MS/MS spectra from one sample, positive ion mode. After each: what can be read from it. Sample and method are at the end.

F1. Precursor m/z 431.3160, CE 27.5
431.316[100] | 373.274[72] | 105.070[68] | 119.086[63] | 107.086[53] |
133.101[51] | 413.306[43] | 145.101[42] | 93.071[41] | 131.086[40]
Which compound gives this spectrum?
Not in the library, but it fragments like 9-acetyl-17-hydroxy-10,14-dimethyl-20-oxahexacyclo[11.9.0.0<2,10>.0<4,9>.0<14, 19>.0<19,21>]docosane (CC(=O)C12CCCCC1CC1C3CC4OC45CC(O)CCC5(C)C3CCC12C) offset by +44.0262 = +C2H4O. 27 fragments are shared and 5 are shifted. Formula C27H42O4, [M+H]+. The scaffold is a hypothesis.
Fragment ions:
m/z 431.316 C27H43O4+ precursor
m/z 413.306 C27H41O3+ (loss of H2O)
m/z 145.101 C11H13+
m/z 133.101 C10H13+
m/z 131.086 C10H11+
m/z 119.086 C9H11+
m/z 107.086 C8H11+
m/z 105.070 C8H9+
m/z 93.071 C7H9+

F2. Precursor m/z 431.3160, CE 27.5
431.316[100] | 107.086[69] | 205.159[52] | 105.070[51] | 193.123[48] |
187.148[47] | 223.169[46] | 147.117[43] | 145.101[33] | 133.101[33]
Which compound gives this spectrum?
Ion formula C27H43O4+; adduct and structure open.
Fragment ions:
m/z 431.316 C27H43O4+ precursor
m/z 223.169 C14H23O2+
m/z 205.159 C14H21O+
m/z 193.123 C12H17O2+
m/z 187.148 C14H19+
m/z 147.117 C11H15+
m/z 145.101 C11H13+
m/z 133.101 C10H13+
m/z 107.086 C8H11+
m/z 105.070 C8H9+

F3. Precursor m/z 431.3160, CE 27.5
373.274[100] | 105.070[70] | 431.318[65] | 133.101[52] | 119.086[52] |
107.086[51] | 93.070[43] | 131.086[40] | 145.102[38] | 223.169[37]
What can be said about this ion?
Level 3: related to the [M+H]+ ion of 9-acetyl-17-hydroxy-10,14-dimethyl-20-oxahexacyclo[11.9.0.0<2,10>.0<4,9>.0<14, 19>.0<19,21>]docosane, CC(=O)C12CCCCC1CC1C3CC4OC45CC(O)CCC5(C)C3CCC12C, with +C2H4O (+44.0262 Da). 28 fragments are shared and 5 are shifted. Ion C27H43O4+, neutral C27H42O4. The link is tentative.
Fragment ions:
m/z 431.318 C27H43O4+ precursor
m/z 145.102 C11H13+
m/z 133.101 C10H13+
m/z 131.086 C10H11+
m/z 119.086 C9H11+
m/z 107.086 C8H11+
m/z 105.070 C8H9+
m/z 93.070 C7H9+

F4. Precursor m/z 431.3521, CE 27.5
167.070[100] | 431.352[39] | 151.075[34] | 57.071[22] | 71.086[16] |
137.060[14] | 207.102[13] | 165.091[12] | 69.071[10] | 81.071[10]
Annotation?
Ion formula C28H47O3+; adduct and structure open.
Fragment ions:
m/z 431.352 C28H47O3+ precursor
m/z 207.102 C12H15O3+
m/z 167.070 C9H11O3+
m/z 165.091 C10H13O2+
m/z 151.075 C9H11O2+
m/z 137.060 C8H9O2+
m/z 81.071 C6H9+
m/z 71.086 C5H11+
m/z 69.071 C5H9+
m/z 57.071 C4H9+

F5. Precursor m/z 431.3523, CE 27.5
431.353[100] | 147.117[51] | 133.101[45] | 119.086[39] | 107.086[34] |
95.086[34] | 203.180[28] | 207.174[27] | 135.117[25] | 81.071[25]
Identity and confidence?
Level 3: related to the [M+H-H2O]+ ion of Protopanaxatriol, CC(C)=CCCC(C)(O)C1CCC2(C)C1C(O)CC1C3(C)CCC(O)C(C)(C)C3C(O)CC12C, with -C2H4 (-28.0313 Da). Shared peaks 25, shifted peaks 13. That gives C28H47O3+. The link is tentative.
Fragment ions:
m/z 431.353 C28H47O3+ precursor
m/z 207.174 C14H23O+
m/z 203.180 C15H23+
m/z 147.117 C11H15+
m/z 135.117 C10H15+
m/z 133.101 C10H13+
m/z 119.086 C9H11+
m/z 107.086 C8H11+
m/z 95.086 C7H11+
m/z 81.071 C6H9+

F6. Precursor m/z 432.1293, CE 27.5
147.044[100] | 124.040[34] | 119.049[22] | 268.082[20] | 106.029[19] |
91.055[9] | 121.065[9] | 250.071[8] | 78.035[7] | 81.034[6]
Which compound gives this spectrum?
Likely formula C21H21NO9 ([M+H]+, ion C21H22NO9+).
Fragment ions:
m/z 268.082 C12H14NO6+
m/z 250.071 C12H12NO5+
m/z 147.044 C9H7O2+
m/z 124.040 C6H6NO2+
m/z 121.065 C8H9O+
m/z 119.049 C8H7O+
m/z 106.029 C6H4NO+
m/z 91.055 C7H7+
m/z 81.034 C5H5O+
m/z 78.035 C5H4N+
Structure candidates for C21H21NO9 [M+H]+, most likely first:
15% O=C(C=Cc1ccc(O)cc1)OC1OC(COC(=O)c2cccnc2)C(O)C(O)C1O (in silico)
4% O=C(C=Cc1ccc(O)cc1)OCC1OC(OC(=O)c2cccnc2)C(O)C(O)C1O (in silico)
81% other

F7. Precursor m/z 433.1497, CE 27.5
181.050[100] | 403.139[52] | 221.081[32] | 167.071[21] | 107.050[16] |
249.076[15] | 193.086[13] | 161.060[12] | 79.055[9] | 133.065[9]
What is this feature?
Likely formula C22H24O9 ([M+H]+, ion C22H25O9+).
Fragment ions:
m/z 403.139 C21H23O8+ (loss of CH2O)
m/z 249.076 C13H13O5+
m/z 221.081 C12H13O4+
m/z 193.086 C11H13O3+
m/z 181.050 C9H9O4+
m/z 167.071 C9H11O3+
m/z 161.060 C10H9O2+
m/z 133.065 C9H9O+
m/z 107.050 C7H7O+
m/z 79.055 C6H7+
Structure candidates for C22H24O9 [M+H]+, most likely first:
18% C=C(C(=O)c1cc(OC)c(O)c(OC)c1)C(CO)C(=O)c1cc(OC)c(O)c(OC)c1
9% COc1cc(C2OC(=O)C3C(c4cc(OC)c(O)c(OC)c4)OCC23)cc(OC)c1O (in silico)
73% other

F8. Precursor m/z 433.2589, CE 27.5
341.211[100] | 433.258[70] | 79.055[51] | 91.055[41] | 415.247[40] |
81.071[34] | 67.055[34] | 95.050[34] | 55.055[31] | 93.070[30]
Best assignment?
Ion formula C25H37O6+; adduct and structure open.
Fragment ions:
m/z 433.258 C25H37O6+ precursor
m/z 415.247 C25H35O5+ (loss of H2O)
m/z 341.211 C22H29O3+ (loss of C3H8O3)
m/z 95.050 C6H7O+
m/z 93.070 C7H9+
m/z 91.055 C7H7+
m/z 81.071 C6H9+
m/z 79.055 C6H7+
m/z 67.055 C5H7+
m/z 55.055 C4H7+

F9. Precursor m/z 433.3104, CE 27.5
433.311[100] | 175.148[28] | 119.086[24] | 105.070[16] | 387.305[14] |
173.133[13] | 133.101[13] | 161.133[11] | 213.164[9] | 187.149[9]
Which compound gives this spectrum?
Ion formula C30H41O2+; adduct and structure open.
Fragment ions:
m/z 433.311 C30H41O2+ precursor
m/z 387.305 C29H39+ (loss of CH2O2)
m/z 213.164 C16H21+
m/z 187.149 C14H19+
m/z 175.148 C13H19+
m/z 173.133 C13H17+
m/z 161.133 C12H17+
m/z 133.101 C10H13+
m/z 119.086 C9H11+
m/z 105.070 C8H9+

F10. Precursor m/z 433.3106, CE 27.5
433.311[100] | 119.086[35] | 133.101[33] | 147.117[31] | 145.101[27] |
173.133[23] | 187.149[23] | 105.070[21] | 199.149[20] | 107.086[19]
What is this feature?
Ion formula C30H41O2+; adduct and structure open.
Fragment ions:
m/z 433.311 C30H41O2+ precursor
m/z 199.149 C15H19+
m/z 187.149 C14H19+
m/z 173.133 C13H17+
m/z 147.117 C11H15+
m/z 145.101 C11H13+
m/z 133.101 C10H13+
m/z 119.086 C9H11+
m/z 107.086 C8H11+
m/z 105.070 C8H9+

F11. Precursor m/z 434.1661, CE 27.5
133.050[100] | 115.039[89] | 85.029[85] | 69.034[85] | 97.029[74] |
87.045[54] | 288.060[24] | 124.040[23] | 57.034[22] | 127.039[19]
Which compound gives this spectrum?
Ion formula C18H28NO11+; adduct and structure open.
Fragment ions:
m/z 133.050 C5H9O4+
m/z 127.039 C6H7O3+
m/z 115.039 C5H7O3+
m/z 97.029 C5H5O2+
m/z 87.045 C4H7O2+
m/z 85.029 C4H5O2+
m/z 69.034 C4H5O+
m/z 57.034 C3H5O+

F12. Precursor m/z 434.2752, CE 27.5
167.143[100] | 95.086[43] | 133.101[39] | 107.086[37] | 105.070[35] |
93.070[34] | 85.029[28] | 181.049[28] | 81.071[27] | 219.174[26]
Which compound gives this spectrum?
Likely formula C21H36O8 ([M+NH4]+, ion C21H40NO8+).
Fragment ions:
m/z 219.174 C15H23O+
m/z 181.049 C9H9O4+
m/z 167.143 C11H19O+
m/z 133.101 C10H13+
m/z 107.086 C8H11+
m/z 105.070 C8H9+
m/z 95.086 C7H11+
m/z 93.070 C7H9+
m/z 85.029 C4H5O2+
m/z 81.071 C6H9+

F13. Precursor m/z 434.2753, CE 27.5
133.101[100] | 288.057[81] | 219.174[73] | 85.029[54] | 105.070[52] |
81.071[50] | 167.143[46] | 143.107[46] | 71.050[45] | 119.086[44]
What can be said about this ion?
Likely formula C21H36O8 ([M+NH4]+, ion C21H40NO8+).
Fragment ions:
m/z 219.174 C15H23O+
m/z 167.143 C11H19O+
m/z 143.107 C8H15O2+
m/z 133.101 C10H13+
m/z 119.086 C9H11+
m/z 105.070 C8H9+
m/z 85.029 C4H5O2+
m/z 81.071 C6H9+
m/z 71.050 C4H7O+

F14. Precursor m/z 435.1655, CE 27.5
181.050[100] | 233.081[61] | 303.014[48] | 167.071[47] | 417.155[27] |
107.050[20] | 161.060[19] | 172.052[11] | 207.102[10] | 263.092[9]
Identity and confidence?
Likely formula C22H26O9 ([M+H]+, ion C22H27O9+).
Fragment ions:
m/z 417.155 C22H25O8+ (loss of H2O)
m/z 263.092 C14H15O5+
m/z 233.081 C13H13O4+
m/z 207.102 C12H15O3+
m/z 181.050 C9H9O4+
m/z 172.052 C11H8O2+•
m/z 167.071 C9H11O3+
m/z 161.060 C10H9O2+
m/z 107.050 C7H7O+
Structure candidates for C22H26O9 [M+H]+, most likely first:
45% Ciwujiatone, COc1cc(C(=O)C2COC(c3cc(OC)c(O)c(OC)c3)C2CO)cc(OC)c1O
55% other

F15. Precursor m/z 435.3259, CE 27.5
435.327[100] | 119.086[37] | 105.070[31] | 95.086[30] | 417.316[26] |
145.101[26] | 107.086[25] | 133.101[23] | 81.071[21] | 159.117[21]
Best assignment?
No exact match. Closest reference: enoxolone, CC1(C(=O)O)CCC2(C)CCC3(C)C(=CC(=O)C4C5(C)CCC(O)C(C)(C)C5CCC43C)C2C1 ([M+H-H2O]+ 453.3363), shifted by -18.0106 (-H2O). 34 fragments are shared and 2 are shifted. Ion formula C30H43O2+. Treat the relationship as a lead only.
Fragment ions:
m/z 435.327 C30H43O2+ precursor
m/z 417.316 C30H41O+ (loss of H2O)
m/z 159.117 C12H15+
m/z 145.101 C11H13+
m/z 133.101 C10H13+
m/z 119.086 C9H11+
m/z 107.086 C8H11+
m/z 105.070 C8H9+
m/z 95.086 C7H11+
m/z 81.071 C6H9+

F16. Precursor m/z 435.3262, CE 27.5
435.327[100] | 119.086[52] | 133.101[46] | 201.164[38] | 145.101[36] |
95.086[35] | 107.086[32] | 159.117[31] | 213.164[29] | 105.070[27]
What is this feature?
Ion formula C30H43O2+; adduct and structure open. Likely class: Prenol lipids.
Fragment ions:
m/z 435.327 C30H43O2+ precursor
m/z 213.164 C16H21+
m/z 201.164 C15H21+
m/z 159.117 C12H15+
m/z 145.101 C11H13+
m/z 133.101 C10H13+
m/z 119.086 C9H11+
m/z 107.086 C8H11+
m/z 105.070 C8H9+
m/z 95.086 C7H11+

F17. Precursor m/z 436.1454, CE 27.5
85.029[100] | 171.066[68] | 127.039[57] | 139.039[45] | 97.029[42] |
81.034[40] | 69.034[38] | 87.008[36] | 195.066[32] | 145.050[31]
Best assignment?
Likely formula C17H22O12 ([M+NH4]+, ion C17H26NO12+).
Fragment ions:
m/z 195.066 C10H11O4+
m/z 171.066 C8H11O4+
m/z 145.050 C6H9O4+
m/z 139.039 C7H7O3+
m/z 127.039 C6H7O3+
m/z 97.029 C5H5O2+
m/z 87.008 C3H3O3+
m/z 85.029 C4H5O2+
m/z 81.034 C5H5O+
m/z 69.034 C4H5O+
Structure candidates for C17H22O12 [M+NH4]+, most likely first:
20% COc1cc(OC2OC(COC(=O)CC(=O)O)C(O)C(O)C2O)cc(OC)c1O (in silico)
80% other

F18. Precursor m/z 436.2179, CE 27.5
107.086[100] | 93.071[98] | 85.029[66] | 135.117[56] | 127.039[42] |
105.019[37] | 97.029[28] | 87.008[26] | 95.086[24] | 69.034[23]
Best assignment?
Level 3: related to the [M+NH4]+ ion of 2-[(2E)-4-hydroxy-3,7-dimethylocta-2,6-dienoxy]-6-(hydroxymethyl)oxane-3,4,5-triol, CC(C)=CCC(O)C(C)=CCOC1OC(CO)C(O)C(O)C1O, with +C3H2O3 (+86.0004 Da). 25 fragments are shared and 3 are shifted. So [M+NH4]+ of C19H30O10. The formula is firmer than the structure.
Fragment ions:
m/z 135.117 C10H15+
m/z 127.039 C6H7O3+
m/z 107.086 C8H11+
m/z 97.029 C5H5O2+
m/z 95.086 C7H11+
m/z 93.071 C7H9+
m/z 85.029 C4H5O2+
m/z 69.034 C4H5O+

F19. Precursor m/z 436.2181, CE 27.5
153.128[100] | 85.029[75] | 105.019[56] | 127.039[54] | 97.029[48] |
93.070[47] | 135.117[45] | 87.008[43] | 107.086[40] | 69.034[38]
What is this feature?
Likely formula C19H30O10 ([M+NH4]+, ion C19H34NO10+).
Fragment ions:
m/z 153.128 C10H17O+
m/z 135.117 C10H15+
m/z 127.039 C6H7O3+
m/z 107.086 C8H11+
m/z 105.019 C3H5O4+
m/z 97.029 C5H5O2+
m/z 93.070 C7H9+
m/z 87.008 C3H3O3+
m/z 85.029 C4H5O2+
m/z 69.034 C4H5O+
Structure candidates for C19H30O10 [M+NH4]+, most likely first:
10% CC(C)C1=CC(OC2OC(COC(=O)CC(=O)O)C(O)C(O)C2O)C(C)(O)CC1
4% CC(C)C1=C(OC2OC(COC(=O)CC(=O)O)C(O)C(O)C2O)CC(C)(O)CC1
86% other

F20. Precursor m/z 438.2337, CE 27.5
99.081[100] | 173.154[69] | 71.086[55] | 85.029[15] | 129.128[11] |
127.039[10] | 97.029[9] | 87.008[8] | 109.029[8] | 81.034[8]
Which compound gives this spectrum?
Likely formula C19H32O10 ([M+NH4]+, ion C19H36NO10+).
Fragment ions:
m/z 173.154 C10H21O2+
m/z 129.128 C8H17O+
m/z 127.039 C6H7O3+
m/z 109.029 C6H5O2+
m/z 99.081 C6H11O+
m/z 97.029 C5H5O2+
m/z 87.008 C3H3O3+
m/z 85.029 C4H5O2+
m/z 81.034 C5H5O+
m/z 71.086 C5H11+

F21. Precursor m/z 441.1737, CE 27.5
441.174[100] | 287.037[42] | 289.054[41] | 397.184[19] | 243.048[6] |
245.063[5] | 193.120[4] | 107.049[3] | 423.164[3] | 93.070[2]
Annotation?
Likely formula C19H30O10 ([M+Na]+, ion C19H30NaO10+).
Fragment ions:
m/z 441.174 C19H30NaO10+ precursor
m/z 423.164 C19H28NaO9+ (loss of H2O)
m/z 397.184 C18H30NaO8+ (loss of CO2)
m/z 289.054 C9H14NaO9+
m/z 287.037 C9H12NaO9+
m/z 245.063 C8H14NaO7+
m/z 243.048 C8H12NaO7+
m/z 193.120 C10H18NaO2+
m/z 107.049 C7H7O+
m/z 93.070 C7H9+

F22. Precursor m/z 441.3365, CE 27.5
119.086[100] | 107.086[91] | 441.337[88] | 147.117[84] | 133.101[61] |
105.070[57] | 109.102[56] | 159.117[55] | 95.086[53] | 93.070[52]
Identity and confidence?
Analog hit: Trametenolic acid | CC(C)=CCCC(C(=O)O)C1CCC2(C)C3=C(CCC12C)C1(C)CCC(O)C(C)(C)C1CC3 | [M+H]+ | delta -16.0313 | -CH4. (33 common, 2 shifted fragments) Likely C29H44O3, observed as [M+H]+. Treat the relationship as a lead only.
Fragment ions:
m/z 441.337 C29H45O3+ precursor
m/z 159.117 C12H15+
m/z 147.117 C11H15+
m/z 133.101 C10H13+
m/z 119.086 C9H11+
m/z 109.102 C8H13+
m/z 107.086 C8H11+
m/z 105.070 C8H9+
m/z 95.086 C7H11+
m/z 93.070 C7H9+

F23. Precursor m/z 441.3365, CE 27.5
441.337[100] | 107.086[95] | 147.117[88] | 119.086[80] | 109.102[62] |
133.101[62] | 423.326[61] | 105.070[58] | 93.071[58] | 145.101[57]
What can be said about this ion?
Level 3: related to the [M+H]+ ion of 9-acetyl-17-hydroxy-10,14-dimethyl-20-oxahexacyclo[11.9.0.0<2,10>.0<4,9>.0<14, 19>.0<19,21>]docosane, CC(=O)C12CCCCC1CC1C3CC4OC45CC(O)CCC5(C)C3CCC12C, with +C4H6 (+54.0470 Da). (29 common, 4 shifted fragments) That gives C29H44O3 ([M+H]+). The formula is firmer than the structure.
Fragment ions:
m/z 441.337 C29H45O3+ precursor
m/z 423.326 C29H43O2+ (loss of H2O)
m/z 147.117 C11H15+
m/z 145.101 C11H13+
m/z 133.101 C10H13+
m/z 119.086 C9H11+
m/z 109.102 C8H13+
m/z 107.086 C8H11+
m/z 105.070 C8H9+
m/z 93.071 C7H9+

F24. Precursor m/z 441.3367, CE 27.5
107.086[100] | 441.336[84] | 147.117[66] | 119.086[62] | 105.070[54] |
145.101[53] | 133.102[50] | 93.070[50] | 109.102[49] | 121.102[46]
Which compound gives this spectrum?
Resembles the [M+H-H2O]+ spectrum of Asiatic Acid (CC1CCC2(C(=O)O)CCC3(C)C(=CCC4C5(C)CC(O)C(O)C(C)(CO)C5CCC43C)C2C1C, m/z 471.3469); the precursor differs by -CH2O. (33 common, 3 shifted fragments) Ion formula C29H45O3+. Treat the relationship as a lead only.
Fragment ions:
m/z 441.336 C29H45O3+ precursor
m/z 147.117 C11H15+
m/z 145.101 C11H13+
m/z 133.102 C10H13+
m/z 121.102 C9H13+
m/z 119.086 C9H11+
m/z 109.102 C8H13+
m/z 107.086 C8H11+
m/z 105.070 C8H9+
m/z 93.070 C7H9+

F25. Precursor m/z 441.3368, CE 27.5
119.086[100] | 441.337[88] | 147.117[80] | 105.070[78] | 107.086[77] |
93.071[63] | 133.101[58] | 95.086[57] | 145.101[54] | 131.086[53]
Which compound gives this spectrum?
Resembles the [M+H]+ spectrum of 9-acetyl-17-hydroxy-10,14-dimethyl-20-oxahexacyclo[11.9.0.0<2,10>.0<4,9>.0<14, 19>.0<19,21>]docosane (CC(=O)C12CCCCC1CC1C3CC4OC45CC(O)CCC5(C)C3CCC12C, m/z 387.2894); the precursor differs by +C4H6. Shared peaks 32, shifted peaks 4. So [M+H]+ of C29H44O3. The formula is firmer than the structure.
Fragment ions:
m/z 441.337 C29H45O3+ precursor
m/z 147.117 C11H15+
m/z 145.101 C11H13+
m/z 133.101 C10H13+
m/z 131.086 C10H11+
m/z 119.086 C9H11+
m/z 107.086 C8H11+
m/z 105.070 C8H9+
m/z 95.086 C7H11+
m/z 93.071 C7H9+

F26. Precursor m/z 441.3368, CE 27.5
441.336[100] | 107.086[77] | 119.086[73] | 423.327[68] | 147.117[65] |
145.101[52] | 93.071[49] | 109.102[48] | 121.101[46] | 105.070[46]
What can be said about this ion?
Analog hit: Asiatic Acid | CC1CCC2(C(=O)O)CCC3(C)C(=CCC4C5(C)CC(O)C(O)C(C)(CO)C5CCC43C)C2C1C | [M+H-H2O]+ | delta -30.0106 | -CH2O. (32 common, 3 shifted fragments) That gives C29H45O3+. Treat the relationship as a lead only.
Fragment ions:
m/z 441.336 C29H45O3+ precursor
m/z 423.327 C29H43O2+ (loss of H2O)
m/z 147.117 C11H15+
m/z 145.101 C11H13+
m/z 121.101 C9H13+
m/z 119.086 C9H11+
m/z 109.102 C8H13+
m/z 107.086 C8H11+
m/z 105.070 C8H9+
m/z 93.071 C7H9+

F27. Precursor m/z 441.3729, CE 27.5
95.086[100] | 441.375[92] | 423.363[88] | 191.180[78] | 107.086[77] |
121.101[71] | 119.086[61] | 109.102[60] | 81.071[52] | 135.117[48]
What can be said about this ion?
Ion formula C30H49O2+; adduct and structure open.
Fragment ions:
m/z 441.375 C30H49O2+ precursor
m/z 423.363 C30H47O+ (loss of H2O)
m/z 191.180 C14H23+
m/z 135.117 C10H15+
m/z 121.101 C9H13+
m/z 119.086 C9H11+
m/z 109.102 C8H13+
m/z 107.086 C8H11+
m/z 95.086 C7H11+
m/z 81.071 C6H9+

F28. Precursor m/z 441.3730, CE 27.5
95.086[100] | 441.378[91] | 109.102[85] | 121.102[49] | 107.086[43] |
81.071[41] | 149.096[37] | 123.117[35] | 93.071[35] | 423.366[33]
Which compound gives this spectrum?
Protopanaxatriol, C30H52O4, [M+H-2H2O]+, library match (level 2). SMILES CC(C)=CCCC(C)(O)C1CCC2(C)C1C(O)CC1C3(C)CCC(O)C(C)(C)C3C(O)CC12C.
Fragment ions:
m/z 441.378 C30H49O2+ precursor
m/z 123.117 C9H15+
m/z 121.102 C9H13+
m/z 109.102 C8H13+
m/z 107.086 C8H11+
m/z 95.086 C7H11+
m/z 93.071 C7H9+
m/z 81.071 C6H9+

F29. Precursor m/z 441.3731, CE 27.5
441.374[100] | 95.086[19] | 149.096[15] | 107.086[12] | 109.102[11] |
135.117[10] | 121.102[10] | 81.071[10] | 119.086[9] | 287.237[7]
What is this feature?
Likely formula C30H48O2 ([M+H]+, ion C30H49O2+).
Fragment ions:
m/z 441.374 C30H49O2+ precursor
m/z 287.237 C20H31O+
m/z 149.096 C10H13O+
m/z 135.117 C10H15+
m/z 121.102 C9H13+
m/z 119.086 C9H11+
m/z 109.102 C8H13+
m/z 107.086 C8H11+
m/z 95.086 C7H11+
m/z 81.071 C6H9+
Structure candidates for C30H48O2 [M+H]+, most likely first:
8% allobetulone, CC1(C)CCC23CCC4(C)C(CCC5C6(C)CCC(=O)C(C)(C)C6CCC54C)C2C1OC3
6% Canophyllal, CC1C(=O)CCC2C1(C)CCC1C2(C)CCC2(C)C3CC(C)(C)CCC3(C=O)CCC12C
86% other

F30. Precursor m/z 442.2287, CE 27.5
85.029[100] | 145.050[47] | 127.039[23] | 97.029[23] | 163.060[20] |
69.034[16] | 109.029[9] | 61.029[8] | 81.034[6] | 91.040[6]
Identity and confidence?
Likely formula C18H32O11 ([M+NH4]+, ion C18H36NO11+).
Fragment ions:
m/z 163.060 C6H11O5+
m/z 145.050 C6H9O4+
m/z 127.039 C6H7O3+
m/z 109.029 C6H5O2+
m/z 97.029 C5H5O2+
m/z 91.040 C3H7O3+
m/z 85.029 C4H5O2+
m/z 81.034 C5H5O+
m/z 69.034 C4H5O+
m/z 61.029 C2H5O2+

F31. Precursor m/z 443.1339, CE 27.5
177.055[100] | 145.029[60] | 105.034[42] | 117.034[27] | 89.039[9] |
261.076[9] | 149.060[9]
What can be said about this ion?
Ion formula C23H23O9+; adduct and structure open.
Fragment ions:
m/z 261.076 C14H13O5+
m/z 177.055 C10H9O3+
m/z 149.060 C9H9O2+
m/z 145.029 C9H5O2+
m/z 117.034 C8H5O+
m/z 105.034 C7H5O+
m/z 89.039 C7H5+

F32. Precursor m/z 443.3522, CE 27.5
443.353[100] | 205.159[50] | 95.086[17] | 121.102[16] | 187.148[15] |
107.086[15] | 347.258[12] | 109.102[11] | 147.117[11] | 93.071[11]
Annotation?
Level 3: related to the [M+H-2H2O]+ ion of Protopanaxatriol, CC(C)=CCCC(C)(O)C1CCC2(C)C1C(O)CC1C3(C)CCC(O)C(C)(C)C3C(O)CC12C, with +O -CH2 (+1.9793 Da). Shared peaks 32, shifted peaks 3. Ion formula C29H47O3+. The formula is firmer than the structure.
Fragment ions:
m/z 443.353 C29H47O3+ precursor
m/z 205.159 C14H21O+
m/z 187.148 C14H19+
m/z 147.117 C11H15+
m/z 121.102 C9H13+
m/z 109.102 C8H13+
m/z 107.086 C8H11+
m/z 95.086 C7H11+
m/z 93.071 C7H9+

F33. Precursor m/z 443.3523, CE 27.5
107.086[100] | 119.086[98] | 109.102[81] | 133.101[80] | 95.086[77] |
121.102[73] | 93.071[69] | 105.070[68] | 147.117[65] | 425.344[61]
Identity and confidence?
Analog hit: Panaxatriol | CC1(C)CCCC(C)(C2CCC3(C)C2C(O)CC2C4(C)CCC(O)C(C)(C)C4C(O)CC23C)O1 | [M+H-H2O]+ | delta -16.0313 | -CH4. 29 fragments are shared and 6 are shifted. Ion formula C29H47O3+. Treat the relationship as a lead only.
Fragment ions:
m/z 147.117 C11H15+
m/z 133.101 C10H13+
m/z 121.102 C9H13+
m/z 119.086 C9H11+
m/z 109.102 C8H13+
m/z 107.086 C8H11+
m/z 105.070 C8H9+
m/z 95.086 C7H11+
m/z 93.071 C7H9+

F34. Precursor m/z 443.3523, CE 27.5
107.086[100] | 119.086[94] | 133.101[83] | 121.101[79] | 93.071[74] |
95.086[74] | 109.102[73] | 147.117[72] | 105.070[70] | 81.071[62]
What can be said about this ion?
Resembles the [M+H-H2O]+ spectrum of Asiatic Acid (CC1CCC2(C(=O)O)CCC3(C)C(=CCC4C5(C)CC(O)C(O)C(C)(CO)C5CCC43C)C2C1C, m/z 471.3469); the precursor differs by -CO. (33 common, 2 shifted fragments) Ion formula C29H47O3+. The link is tentative.
Fragment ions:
m/z 147.117 C11H15+
m/z 133.101 C10H13+
m/z 121.101 C9H13+
m/z 119.086 C9H11+
m/z 109.102 C8H13+
m/z 107.086 C8H11+
m/z 105.070 C8H9+
m/z 95.086 C7H11+
m/z 93.071 C7H9+
m/z 81.071 C6H9+

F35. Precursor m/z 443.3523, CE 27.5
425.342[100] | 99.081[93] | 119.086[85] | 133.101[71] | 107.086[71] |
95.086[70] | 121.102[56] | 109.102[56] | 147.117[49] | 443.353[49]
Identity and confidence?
Level 3: related to the [M+H-H2O]+ ion of Panaxatriol, CC1(C)CCCC(C)(C2CCC3(C)C2C(O)CC2C4(C)CCC(O)C(C)(C)C4C(O)CC23C)O1, with -CH4 (-16.0313 Da). (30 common, 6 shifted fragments) That gives C29H47O3+. The formula is firmer than the structure.
Fragment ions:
m/z 443.353 C29H47O3+ precursor
m/z 425.342 C29H45O2+ (loss of H2O)
m/z 147.117 C11H15+
m/z 133.101 C10H13+
m/z 121.102 C9H13+
m/z 119.086 C9H11+
m/z 109.102 C8H13+
m/z 107.086 C8H11+
m/z 99.081 C6H11O+
m/z 95.086 C7H11+

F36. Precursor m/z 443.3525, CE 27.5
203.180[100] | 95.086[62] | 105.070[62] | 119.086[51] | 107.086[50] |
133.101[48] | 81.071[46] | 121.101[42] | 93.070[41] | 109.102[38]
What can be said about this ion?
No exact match. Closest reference: Protopanaxatriol, CC(C)=CCCC(C)(O)C1CCC2(C)C1C(O)CC1C3(C)CCC(O)C(C)(C)C3C(O)CC12C ([M+H-2H2O]+ 441.3727), shifted by +1.9793 (+O -CH2). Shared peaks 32, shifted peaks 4. Ion formula C29H47O3+. The formula is firmer than the structure.
Fragment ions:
m/z 203.180 C15H23+
m/z 133.101 C10H13+
m/z 121.101 C9H13+
m/z 119.086 C9H11+
m/z 109.102 C8H13+
m/z 107.086 C8H11+
m/z 105.070 C8H9+
m/z 95.086 C7H11+
m/z 93.070 C7H9+
m/z 81.071 C6H9+

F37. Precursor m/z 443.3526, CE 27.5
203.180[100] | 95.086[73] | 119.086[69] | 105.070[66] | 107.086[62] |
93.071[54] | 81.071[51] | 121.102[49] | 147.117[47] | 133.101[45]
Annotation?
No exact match. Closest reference: Asiatic Acid, CC1CCC2(C(=O)O)CCC3(C)C(=CCC4C5(C)CC(O)C(O)C(C)(CO)C5CCC43C)C2C1C ([M+H-H2O]+ 471.3469), shifted by -27.9949 (-CO). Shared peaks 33, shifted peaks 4. That gives C29H47O3+. The link is tentative.
Fragment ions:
m/z 203.180 C15H23+
m/z 147.117 C11H15+
m/z 133.101 C10H13+
m/z 121.102 C9H13+
m/z 119.086 C9H11+
m/z 107.086 C8H11+
m/z 105.070 C8H9+
m/z 95.086 C7H11+
m/z 93.071 C7H9+
m/z 81.071 C6H9+

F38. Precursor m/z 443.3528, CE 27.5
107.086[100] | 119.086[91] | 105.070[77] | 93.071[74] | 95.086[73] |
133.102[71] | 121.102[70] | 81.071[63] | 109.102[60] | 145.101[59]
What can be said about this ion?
The ion is best explained as C29H47O3+.
Fragment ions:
m/z 145.101 C11H13+
m/z 133.102 C10H13+
m/z 121.102 C9H13+
m/z 119.086 C9H11+
m/z 109.102 C8H13+
m/z 107.086 C8H11+
m/z 105.070 C8H9+
m/z 95.086 C7H11+
m/z 93.071 C7H9+
m/z 81.071 C6H9+

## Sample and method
Source given for the study: Rosa multiflora
Mass spectrometer: Q Exactive
Title: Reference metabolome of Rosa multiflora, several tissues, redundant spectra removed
